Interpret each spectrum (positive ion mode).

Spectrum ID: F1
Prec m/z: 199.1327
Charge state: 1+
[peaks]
79.0544;36 [C6H7+],81.0701;15 [C6H9+],83.0492;5 [C5H7O+]
83.0857;37 [C6H11+],91.0542;8 [C7H7+],93.0699;31 [C7H9+]
97.1012;100 [C7H13+],107.0855;61 [C8H11+],109.1012;6 [C8H13+]
111.0803;7 [C7H11O+],117.0695;5 [C9H9+],125.0961;59 [C8H13O+]
135.0804;27 [C9H11O+],143.0854;7,153.0908;14 [C9H13O2+]
157.1012;12,171.1016;4,199.1323;6 [precursor]
END
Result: The ion is C11H19O3+. RT 4.3 min.
Chance of each structure for C11H20O4 [M+H-H2O]+: 30% azelaic acid monoethyl ester, CCOC(=O)CCCCCCCC(=O)O; 70% other

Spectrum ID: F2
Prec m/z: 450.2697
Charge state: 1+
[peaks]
79.0541;3,81.0697;4 [C6H9+],83.0856;12 [C6H11+]
85.0645;3,93.0696;4,97.1012;46 [C7H13+]
107.0854;13 [C8H11+],109.1007;4 [C8H13+],125.0961;69 [C8H13O+]
135.0803;8 [C9H11O+],143.1071;5 [C8H15O2+],153.0911;7 [C9H13O2+]
171.1016;20 [C9H15O3+],189.1120;74 [C9H17O4+],227.1278;91 [C12H19O4+]
245.1382;100 [C12H21O5+],397.2223;22 [C21H33O7+],415.2323;36 [C21H35O8+]
END
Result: Best ion formula, uncertain: C21H40NO9+. RT 4.3 min.

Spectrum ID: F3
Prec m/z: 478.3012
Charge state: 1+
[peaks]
79.0544;13 [C6H7+],81.0700;15 [C6H9+],83.0493;100 [C5H7O+]
85.0648;14 [C5H9O+],93.0698;12 [C7H9+],95.0493;15 [C6H7O+]
95.0858;13 [C7H11+],99.0440;24 [C5H7O2+],101.0598;46 [C5H9O2+]
105.0699;14 [C8H9+],107.0854;24 [C8H11+],109.0650;19 [C7H9O+]
109.1012;13 [C8H13+],123.0802;19 [C8H11O+],125.0959;22 [C8H13O+]
127.0756;13 [C7H11O2+],443.2661;24,460.2716;40
END
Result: C23H44NO9+; most likely C23H40O9 as [M+NH4]+. No structure assigned. RT 4.3 min.

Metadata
Species named by the depositors: Homo sapiens
MS platform: Q Exactive
Sample: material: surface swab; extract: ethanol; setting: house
Study: Homechem LCMS data
Repository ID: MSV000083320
